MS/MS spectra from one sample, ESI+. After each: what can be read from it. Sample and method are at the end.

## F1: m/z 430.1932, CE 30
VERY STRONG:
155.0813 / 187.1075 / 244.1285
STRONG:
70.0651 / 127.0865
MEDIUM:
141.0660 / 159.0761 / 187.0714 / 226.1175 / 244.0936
Ion C17H28N5O8+, likely [M+H]+ of C17H27N5O8; structure open. Observed at 1.4 min.
Peak assignments: 70.0651 C4H8N+ | 127.0865 C6H11N2O+ | 141.0660 C6H9N2O2+ | 155.0813 C7H11N2O2+ | 159.0761 C6H11N2O3+ | 187.0714 C7H11N2O4+ | 187.1075 C8H15N2O3+ | 244.0936 C9H14N3O5+ | 244.1285 C10H18N3O4+
Possible structures for C17H27N5O8 [M+H]+ (probability): CC(NC(=O)C1CCCN1C(=O)CNC(=O)C(C)NC(=O)C(N)CC(=O)O)C(=O)O (in silico) 0.15 | other 0.85

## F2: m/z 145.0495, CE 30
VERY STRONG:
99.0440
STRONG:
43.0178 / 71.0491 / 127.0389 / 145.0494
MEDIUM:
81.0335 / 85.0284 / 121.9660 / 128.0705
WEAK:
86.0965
The ion is C6H9O4+. Observed at 1.4 min.
Peak assignments: 43.0178 C2H3O+ | 71.0491 C4H7O+ (C2H2O3 lost) | 81.0335 C5H5O+ (CH2O2 + H2O lost) | 85.0284 C4H5O2+ (C2H4O2 lost) | 99.0440 C5H7O2+ (CH2O2 lost) | 127.0389 C6H7O3+ (H2O lost) | 145.0494 C6H9O4+ precursor

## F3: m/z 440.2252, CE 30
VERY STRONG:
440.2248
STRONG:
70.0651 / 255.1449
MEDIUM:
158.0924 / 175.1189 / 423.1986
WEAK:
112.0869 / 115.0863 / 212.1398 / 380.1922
Ion C18H30N7O6+, likely [M+H]+ of C18H29N7O6; structure open. Likely class: Polypeptides. Observed at 1.4 min.
Peak assignments: 70.0651 C4H8N+ | 112.0869 C5H10N3+ | 115.0863 C5H11N2O+ | 158.0924 C6H12N3O2+ | 175.1189 C6H15N4O2+ | 212.1398 C10H18N3O2+ | 255.1449 C11H19N4O3+ | 380.1922 C17H26N5O5+ (CH4N2O lost) | 423.1986 C18H27N6O6+ (NH3 lost) | 440.2248 C18H30N7O6+ precursor
Possible structures for C18H29N7O6 [M+H]+ (probability): N=C(N)NCCCC(NC(=O)C1CCCN1C(=O)CNC(=O)C1CCC(=O)N1)C(=O)O (in silico) 0.11 | other 0.89

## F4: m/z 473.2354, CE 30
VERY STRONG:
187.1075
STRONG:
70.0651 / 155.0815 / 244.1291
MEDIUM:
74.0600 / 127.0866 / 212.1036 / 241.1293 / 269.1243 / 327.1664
Ion C19H33N6O8+, likely [M+H]+ of C19H32N6O8; structure open. Likely class: Polypeptides. Observed at 1.4 min.
Peak assignments: 70.0651 C4H8N+ | 74.0600 C3H8NO+ | 127.0866 C6H11N2O+ | 155.0815 C7H11N2O2+ | 187.1075 C8H15N2O3+ | 212.1036 C9H14N3O3+ | 241.1293 C10H17N4O3+ | 244.1291 C10H18N3O4+ | 269.1243 C11H17N4O4+ | 327.1664 C14H23N4O5+

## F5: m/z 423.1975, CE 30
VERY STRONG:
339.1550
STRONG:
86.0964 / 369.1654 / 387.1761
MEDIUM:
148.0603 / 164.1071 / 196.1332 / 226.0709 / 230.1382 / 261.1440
Ion C17H31N2O10+, likely [M+H]+ of C17H30N2O10; structure open. Likely class: Carboxylic acids and derivatives. Observed at 1.4 min.
Peak assignments: 86.0964 C5H12N+ | 148.0603 C5H10NO4+ | 164.1071 C10H14NO+ | 196.1332 C11H18NO2+ | 226.0709 C10H12NO5+ | 230.1382 C11H20NO4+ | 261.1440 C11H21N2O5+ | 339.1550 C16H23N2O6+ (CH8O4 lost) | 369.1654 C17H25N2O7+ (3 H2O lost) | 387.1761 C17H27N2O8+ (2 H2O lost)
Possible structures for C17H30N2O10 [M+H]+ (probability): N-Fructosyl isoleucylglutamate, CCC(C)C(NCC1(O)OCC(O)C(O)C1O)C(=O)NC(CCC(=O)O)C(=O)O 0.14 | CC(C)CC(NCC(=O)C(O)C(O)C(O)CO)C(=O)NC(CCC(=O)O)C(=O)O (in silico) 0.10 | other 0.76

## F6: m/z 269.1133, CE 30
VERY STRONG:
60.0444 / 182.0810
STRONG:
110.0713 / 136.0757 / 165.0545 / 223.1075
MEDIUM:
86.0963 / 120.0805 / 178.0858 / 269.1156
Formula C12H16N2O5, ion [M+H]+. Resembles Ser-Tyr (NC(CO)C(=O)NC(Cc1ccc(O)cc1)C(=O)O) but not peak for peak; possibly an isomer. (Organic acids and derivatives > Carboxylic acids and derivatives). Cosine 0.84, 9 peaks. Observed at 1.4 min.
Peak assignments: 60.0444 C2H6NO+ | 136.0757 C8H10NO+ | 165.0545 C9H9O3+ | 178.0858 C10H12NO2+ (C2H5NO3 lost) | 182.0810 C9H12NO3+ (C3H5NO2 lost) | 223.1075 C11H15N2O3+ (CH2O2 lost) | 269.1156 C12H17N2O5+ precursor

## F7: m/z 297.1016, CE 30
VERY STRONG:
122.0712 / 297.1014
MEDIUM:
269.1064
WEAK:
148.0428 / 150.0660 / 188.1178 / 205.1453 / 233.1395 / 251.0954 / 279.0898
The ion is C12H17N4O3S+. Likely class: Diazines. Observed at 1.4 min.
Peak assignments: 122.0712 C6H8N3+ | 269.1064 C11H17N4O2S+ (CO lost) | 297.1014 C12H17N4O3S+ precursor

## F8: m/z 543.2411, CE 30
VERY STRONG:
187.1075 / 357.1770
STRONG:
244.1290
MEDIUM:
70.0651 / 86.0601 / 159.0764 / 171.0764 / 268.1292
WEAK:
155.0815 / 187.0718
Ion C22H35N6O10+, likely [M+H]+ of C22H34N6O10; structure open. Observed at 1.4 min.
Peak assignments: 70.0651 C4H8N+ | 86.0601 C4H8NO+ | 159.0764 C6H11N2O3+ | 171.0764 C7H11N2O3+ | 187.1075 C8H15N2O3+ | 244.1290 C10H18N3O4+ | 268.1292 C12H18N3O4+ | 357.1770 C15H25N4O6+

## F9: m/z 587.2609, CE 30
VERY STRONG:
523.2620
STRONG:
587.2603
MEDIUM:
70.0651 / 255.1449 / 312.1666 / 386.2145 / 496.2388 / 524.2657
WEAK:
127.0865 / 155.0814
Not annotated. Observed at 1.4 min.

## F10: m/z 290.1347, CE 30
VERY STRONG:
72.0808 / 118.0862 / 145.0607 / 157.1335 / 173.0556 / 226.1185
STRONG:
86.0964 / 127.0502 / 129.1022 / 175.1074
Ion C11H20N3O6+, likely [M+H]+ of C11H19N3O6; structure open. Observed at 1.4 min.
Peak assignments: 72.0808 C4H10N+ | 86.0964 C5H12N+ | 118.0862 C5H12NO2+ | 127.0502 C5H7N2O2+ | 129.1022 C6H13N2O+ | 145.0607 C5H9N2O3+ | 157.1335 C8H17N2O+ | 173.0556 C6H9N2O4+ | 175.1074 C7H15N2O3+ | 226.1185 C10H16N3O3+ (CH2O2 + H2O lost)
Possible structures for C11H19N3O6 [M+H]+ (probability): Asp-Gly-Val, CC(C)C(NC(=O)CNC(=O)C(N)CC(=O)O)C(=O)O 0.14 | CC(C)C(NC(=O)CNC(=O)CC(N)C(=O)O)C(=O)O (in silico) 0.04 | other 0.82

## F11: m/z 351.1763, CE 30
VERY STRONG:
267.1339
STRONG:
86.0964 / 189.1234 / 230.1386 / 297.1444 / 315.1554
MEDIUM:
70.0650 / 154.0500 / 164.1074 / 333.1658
Ion C14H27N2O8+, likely [M+H]+ of C14H26N2O8; structure open. Likely class: Carboxylic acids and derivatives. Observed at 1.5 min.
Peak assignments: 70.0650 C4H8N+ | 86.0964 C5H12N+ | 154.0500 C7H8NO3+ | 164.1074 C10H14NO+ | 189.1234 C8H17N2O3+ | 230.1386 C11H20NO4+ | 267.1339 C13H19N2O4+ (CH8O4 lost) | 297.1444 C14H21N2O5+ (3 H2O lost) | 315.1554 C14H23N2O6+ (2 H2O lost) | 333.1658 C14H25N2O7+ (H2O lost)
Possible structures for C14H26N2O8 [M+H]+ (probability): CC(C)CC(NCC(=O)C(O)C(O)C(O)CO)C(=O)NCC(=O)O (in silico) 0.10 | CC(C)CC(NC(C=O)C(O)C(O)C(O)CO)C(=O)NCC(=O)O (in silico) 0.03 | other 0.87

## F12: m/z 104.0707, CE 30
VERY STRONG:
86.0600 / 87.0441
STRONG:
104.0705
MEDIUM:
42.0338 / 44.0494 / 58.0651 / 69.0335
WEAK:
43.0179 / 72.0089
Ion C4H10NO2+, likely [M+H]+ of C4H9NO2; structure open. Observed at 1.5 min.
Peak assignments: 42.0338 C2H4N+ (C2H6O2 lost) | 44.0494 C2H6N+ (C2H4O2 lost) | 58.0651 C3H8N+ (CH2O2 lost) | 69.0335 C4H5O+ (H2O + NH3 lost) | 86.0600 C4H8NO+ (H2O lost) | 87.0441 C4H7O2+ (NH3 lost) | 104.0705 C4H10NO2+ precursor
Possible structures for C4H9NO2 [M+H]+ (probability): gamma-Aminobutyric acid, NCCCC(=O)O 0.21 | other 0.79

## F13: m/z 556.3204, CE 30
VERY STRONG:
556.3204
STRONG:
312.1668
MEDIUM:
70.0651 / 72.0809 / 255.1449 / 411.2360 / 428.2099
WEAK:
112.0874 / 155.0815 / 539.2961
Ion C23H42N9O7+, likely [M+H]+ of C23H41N9O7; structure open. Likely class: Polypeptides. Observed at 1.5 min.
Peak assignments: 70.0651 C4H8N+ | 72.0809 C4H10N+ | 112.0874 C5H10N3+ | 155.0815 C7H11N2O2+ | 255.1449 C11H19N4O3+ | 312.1668 C13H22N5O4+ | 556.3204 C23H42N9O7+ precursor

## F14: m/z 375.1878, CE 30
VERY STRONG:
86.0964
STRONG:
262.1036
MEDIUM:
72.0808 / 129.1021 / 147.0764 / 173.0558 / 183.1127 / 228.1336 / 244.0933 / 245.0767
Ion C15H27N4O7+, likely [M+H]+ of C15H26N4O7; structure open. Observed at 1.5 min.
Peak assignments: 72.0808 C4H10N+ | 86.0964 C5H12N+ | 129.1021 C6H13N2O+ | 147.0764 C5H11N2O3+ | 173.0558 C6H9N2O4+ | 183.1127 C9H15N2O2+ | 228.1336 C10H18N3O3+ | 244.0933 C9H14N3O5+ | 245.0767 C9H13N2O6+ | 262.1036 C9H16N3O6+

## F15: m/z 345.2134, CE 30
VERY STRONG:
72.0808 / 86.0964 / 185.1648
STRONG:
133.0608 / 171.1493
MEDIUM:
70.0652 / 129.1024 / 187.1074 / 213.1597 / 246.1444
Ion C15H29N4O5+, likely [M+H]+ of C15H28N4O5; structure open. Likely class: Polypeptides. Observed at 1.5 min.
Peak assignments: 70.0652 C4H8N+ | 72.0808 C4H10N+ | 86.0964 C5H12N+ | 129.1024 C6H13N2O+ | 133.0608 C4H9N2O3+ | 171.1493 C9H19N2O+ | 185.1648 C10H21N2O+ | 187.1074 C8H15N2O3+ | 213.1597 C11H21N2O2+ | 246.1444 C10H20N3O4+ (C5H9NO lost)
Possible structures for C15H28N4O5 [M+H]+ (probability): Val-Leu-Asn, CC(C)CC(NC(=O)C(N)C(C)C)C(=O)NC(CC(N)=O)C(=O)O 0.21 | Val-Ile-Asn, CCC(C)C(NC(=O)C(N)C(C)C)C(=O)NC(CC(N)=O)C(=O)O 0.08 | other 0.71

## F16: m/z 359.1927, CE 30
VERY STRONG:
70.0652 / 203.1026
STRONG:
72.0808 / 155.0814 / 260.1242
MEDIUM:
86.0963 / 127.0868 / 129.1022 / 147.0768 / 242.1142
Ion C15H27N4O6+, likely [M+H]+ of C15H26N4O6; structure open. Observed at 1.5 min.
Peak assignments: 70.0652 C4H8N+ | 72.0808 C4H10N+ | 86.0963 C5H12N+ | 127.0868 C6H11N2O+ | 129.1022 C6H13N2O+ | 147.0768 C5H11N2O3+ | 155.0814 C7H11N2O2+ | 203.1026 C8H15N2O4+ | 242.1142 C10H16N3O4+ | 260.1242 C10H18N3O5+ (C5H9NO lost)
Possible structures for C15H26N4O6 [M+H]+ (probability): CC(C)C(NC(=O)C(CO)NC(=O)C1CCCN1C(=O)CN)C(=O)O 0.07 | CC(C)C(N)C(=O)NCC(=O)N1CCCC1C(=O)NC(CO)C(=O)O (in silico) 0.06 | other 0.87

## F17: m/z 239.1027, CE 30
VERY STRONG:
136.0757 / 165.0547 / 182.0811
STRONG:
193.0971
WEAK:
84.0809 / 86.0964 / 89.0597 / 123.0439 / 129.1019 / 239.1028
Putatively Gly-Tyr (C11H14N2O4, [M+H]+): NCC(O)=NC(Cc1ccc(O)cc1)C(=O)O A positional isomer or stereoisomer could give the same spectrum. (Carboxylic acids and derivatives). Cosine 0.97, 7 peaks. Observed at 1.5 min.
Peak assignments: 123.0439 C7H7O2+ | 136.0757 C8H10NO+ tyrosine immonium | 165.0547 C9H9O3+ (C2H6N2O lost) | 182.0811 C9H12NO3+ (C2H3NO lost) | 193.0971 C10H13N2O2+ (CH2O2 lost) | 239.1028 C11H15N2O4+ precursor

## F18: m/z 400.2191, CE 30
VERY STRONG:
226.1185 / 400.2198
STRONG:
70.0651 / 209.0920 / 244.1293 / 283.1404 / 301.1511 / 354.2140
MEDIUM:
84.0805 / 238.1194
Ion C17H30N5O6+, likely [M+H]+ of C17H29N5O6; structure open. Observed at 1.6 min.
Peak assignments: 70.0651 C4H8N+ | 84.0805 C5H10N+ | 209.0920 C10H13N2O3+ | 226.1185 C10H16N3O3+ | 238.1194 C11H16N3O3+ | 244.1293 C10H18N3O4+ | 283.1404 C12H19N4O4+ | 301.1511 C12H21N4O5+ (C5H9NO lost) | 354.2140 C16H28N5O4+ (CH2O2 lost) | 400.2198 C17H30N5O6+ precursor

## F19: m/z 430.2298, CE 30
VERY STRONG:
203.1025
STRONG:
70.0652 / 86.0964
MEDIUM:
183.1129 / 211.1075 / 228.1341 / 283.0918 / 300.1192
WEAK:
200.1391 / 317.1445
Ion C18H32N5O7+, likely [M+H]+ of C18H31N5O7; structure open. Likely class: Polypeptides. Observed at 1.6 min.
Peak assignments: 70.0652 C4H8N+ | 86.0964 C5H12N+ | 183.1129 C9H15N2O2+ | 203.1025 C8H15N2O4+ | 211.1075 C10H15N2O3+ | 228.1341 C10H18N3O3+ | 283.0918 C12H15N2O6+ | 300.1192 C12H18N3O6+
Possible structures for C18H31N5O7 [M+H]+ (probability): CCC(C)C(N)C(=O)NC(CC(N)=O)C(=O)N1CCCC1C(=O)NC(CO)C(=O)O (in silico) 0.14 | other 0.86

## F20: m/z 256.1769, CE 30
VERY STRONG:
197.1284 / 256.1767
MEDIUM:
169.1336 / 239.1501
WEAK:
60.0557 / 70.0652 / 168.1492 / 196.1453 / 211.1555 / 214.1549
Ion C11H22N5O2+, likely [M+H]+ of C11H21N5O2; structure open. Likely class: Carboxylic acids and derivatives. Observed at 1.6 min.
Peak assignments: 169.1336 C9H17N2O+ (C2H5N3O lost) | 197.1284 C10H17N2O2+ (CH5N3 lost) | 239.1501 C11H19N4O2+ (NH3 lost) | 256.1767 C11H22N5O2+ precursor
Possible structures for C11H21N5O2 [M+H]+ (probability): CC(C)C1NC(=O)C(CCCNC(=N)N)NC1=O (in silico) 0.18 | other 0.82

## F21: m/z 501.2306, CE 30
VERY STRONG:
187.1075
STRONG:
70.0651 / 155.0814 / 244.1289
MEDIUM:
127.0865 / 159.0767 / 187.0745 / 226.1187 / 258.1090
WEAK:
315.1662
Ion C20H33N6O9+, likely [M+H]+ of C20H32N6O9; structure open. Likely class: Polypeptides. Observed at 1.6 min.
Peak assignments: 70.0651 C4H8N+ | 127.0865 C6H11N2O+ | 155.0814 C7H11N2O2+ | 159.0767 C6H11N2O3+ | 187.0745 C12H11O2+ | 187.1075 C8H15N2O3+ | 226.1187 C10H16N3O3+ | 244.1289 C10H18N3O4+ | 258.1090 C10H16N3O5+

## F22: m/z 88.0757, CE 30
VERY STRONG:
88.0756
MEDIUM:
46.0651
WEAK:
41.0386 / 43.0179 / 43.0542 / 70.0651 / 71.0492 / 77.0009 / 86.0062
The ion is C4H10NO+. Possibly formed in the source. Observed at 1.6 min.
Peak assignments: 41.0386 C3H5+ (CH5NO lost) | 43.0179 C2H3O+ (C2H7N lost) | 43.0542 C3H7+ (CH3NO lost) | 46.0651 C2H8N+ (C2H2O lost) | 70.0651 C4H8N+ (H2O lost) | 71.0492 C4H7O+ (NH3 lost) | 88.0756 C4H10NO+ precursor

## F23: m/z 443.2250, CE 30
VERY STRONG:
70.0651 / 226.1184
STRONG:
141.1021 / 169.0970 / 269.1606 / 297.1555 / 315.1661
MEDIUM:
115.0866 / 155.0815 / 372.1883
Ion C18H31N6O7+, likely [M+H]+ of C18H30N6O7; structure open. Likely class: Polypeptides. Observed at 1.6 min.
Peak assignments: 70.0651 C4H8N+ | 115.0866 C5H11N2O+ | 141.1021 C7H13N2O+ | 155.0815 C7H11N2O2+ | 169.0970 C8H13N2O2+ | 226.1184 C10H16N3O3+ | 269.1606 C12H21N4O3+ | 297.1555 C13H21N4O4+ | 315.1661 C13H23N4O5+ | 372.1883 C15H26N5O6+ (C3H5NO lost)
Possible structures for C18H30N6O7 [M+H]+ (probability): CC(N)C(=O)NCC(=O)N1CCCC1C(=O)NC(C)C(=O)NCC(=O)NC(C)C(=O)O (in silico) 0.13 | other 0.87

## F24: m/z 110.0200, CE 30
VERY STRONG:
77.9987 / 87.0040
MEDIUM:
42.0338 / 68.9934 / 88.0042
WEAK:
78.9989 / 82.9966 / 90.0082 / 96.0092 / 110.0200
Unknown. Observed at 1.6 min.

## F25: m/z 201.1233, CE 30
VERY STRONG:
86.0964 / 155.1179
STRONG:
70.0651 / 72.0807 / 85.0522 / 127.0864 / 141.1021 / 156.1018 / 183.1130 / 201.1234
The ion is C9H17N2O3+. Possibly formed in the source. Observed at 1.6 min.
Peak assignments: 70.0651 C4H8N+ | 72.0807 C4H10N+ | 86.0964 C5H12N+ | 127.0864 C6H11N2O+ (C3H6O2 lost) | 141.1021 C7H13N2O+ (C2H4O2 lost) | 155.1179 C8H15N2O+ (CH2O2 lost) | 156.1018 C8H14NO2+ (CH3NO lost) | 183.1130 C9H15N2O2+ (H2O lost) | 201.1234 C9H17N2O3+ precursor

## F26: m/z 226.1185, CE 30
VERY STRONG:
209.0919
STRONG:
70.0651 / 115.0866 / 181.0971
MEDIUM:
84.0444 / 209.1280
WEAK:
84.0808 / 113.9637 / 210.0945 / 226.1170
Level 3: related to the [M+H]+ ion of PyroGlu-Pro, O=C1CCC(C(=O)N2CCCC2C(=O)O)N1, with +HN -O (-0.9840 Da). Ion C10H16N3O3+, neutral C10H15N3O3. Most simply O replaced by NH (such as acid to amide), position undetermined. The scaffold is a hypothesis. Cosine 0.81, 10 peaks. Co-elutes with F23, which gives this ion as a fragment: possibly formed in the source. Observed at 1.6 min.
Peak assignments: 70.0651 C4H8N+ | 84.0444 C4H6NO+ | 115.0866 C5H11N2O+ | 181.0971 C9H13N2O2+ (CH3NO lost) | 209.0919 C10H13N2O3+ (NH3 lost) | 226.1170 C10H16N3O3+ precursor

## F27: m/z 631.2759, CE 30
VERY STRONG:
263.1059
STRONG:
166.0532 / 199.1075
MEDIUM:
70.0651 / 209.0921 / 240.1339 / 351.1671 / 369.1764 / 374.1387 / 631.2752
Ion C26H43N6O10S+, likely [M+H]+ of C26H42N6O10S; structure open. Likely class: Polypeptides. Observed at 1.6 min.
Peak assignments: 70.0651 C4H8N+ | 166.0532 C5H12NO3S+ | 199.1075 C9H15N2O3+ | 209.0921 C10H13N2O3+ | 240.1339 C11H18N3O3+ | 351.1671 C16H23N4O5+ | 631.2752 C26H43N6O10S+ precursor
Possible structures for C26H42N6O10S [M+H]+ (probability): CS(=O)CCC(NC(=O)C1CCCN1C(=O)C(CCC(=O)O)NC(=O)C(CCCCN)NC(=O)C1CCC(=O)N1)C(=O)O (in silico) 0.23 | other 0.77

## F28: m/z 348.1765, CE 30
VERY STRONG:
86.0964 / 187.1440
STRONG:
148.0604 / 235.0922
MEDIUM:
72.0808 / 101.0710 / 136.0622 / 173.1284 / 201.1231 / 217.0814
Ion C14H26N3O7+, likely [M+H]+ of C14H25N3O7; structure open. Likely class: Polypeptides. Observed at 1.6 min.
Peak assignments: 72.0808 C4H10N+ | 86.0964 C5H12N+ | 101.0710 C4H9N2O+ | 136.0622 C7H8N2O+• | 148.0604 C5H10NO4+ | 173.1284 C8H17N2O2+ | 187.1440 C9H19N2O2+ | 201.1231 C9H17N2O3+ | 217.0814 C8H13N2O5+ | 235.0922 C8H15N2O6+
Possible structures for C14H25N3O7 [M+H]+ (probability): Ile-Thr-Asp, CCC(C)C(N)C(=O)NC(C(=O)NC(CC(=O)O)C(=O)O)C(C)O 0.10 | Leu-Thr-Asp, CC(C)CC(N)C(=O)NC(C(=O)NC(CC(=O)O)C(=O)O)C(C)O 0.07 | other 0.83

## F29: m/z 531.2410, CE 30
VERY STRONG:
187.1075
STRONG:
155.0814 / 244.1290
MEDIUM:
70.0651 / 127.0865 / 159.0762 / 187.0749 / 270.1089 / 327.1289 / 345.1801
Ion C21H35N6O10+, likely [M+H]+ of C21H34N6O10; structure open. Likely class: Polypeptides. Observed at 1.6 min.
Peak assignments: 70.0651 C4H8N+ | 127.0865 C6H11N2O+ | 155.0814 C7H11N2O2+ | 159.0762 C6H11N2O3+ | 187.0749 C12H11O2+ | 187.1075 C8H15N2O3+ | 244.1290 C10H18N3O4+ | 270.1089 C11H16N3O5+ | 345.1801 C19H25N2O4+

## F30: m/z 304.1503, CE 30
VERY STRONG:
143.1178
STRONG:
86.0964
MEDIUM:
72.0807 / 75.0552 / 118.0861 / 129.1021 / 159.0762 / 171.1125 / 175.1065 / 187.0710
Ion C12H22N3O6+, likely [M+H]+ of C12H21N3O6; structure open. Observed at 1.6 min.
Peak assignments: 72.0807 C4H10N+ | 75.0552 C2H7N2O+ | 86.0964 C5H12N+ | 118.0861 C5H12NO2+ | 129.1021 C6H13N2O+ | 143.1178 C7H15N2O+ | 159.0762 C6H11N2O3+ | 171.1125 C8H15N2O2+ | 187.0710 C7H11N2O4+
Possible structures for C12H21N3O6 [M+H]+ (probability): Gly-Ile-Asp, CCC(C)C(NC(=O)CN)C(=O)NC(CC(=O)O)C(=O)O 0.09 | Gly-Leu-Asp, CC(C)CC(NC(=O)CN)C(=O)NC(CC(=O)O)C(=O)O 0.04 | other 0.87

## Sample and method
Organism: Lacticaseibacillus casei
Mass spectrometer: Thermo Orbitrap Exploris 120
Method: positive ion mode, reversed phase
Genotype: evolved strain
Material: bacterial cells
Dose: 1.5 mM
Medium: MRS
Time: 2 hours
Treatment: hydrogen peroxide oxidative stress
Dataset: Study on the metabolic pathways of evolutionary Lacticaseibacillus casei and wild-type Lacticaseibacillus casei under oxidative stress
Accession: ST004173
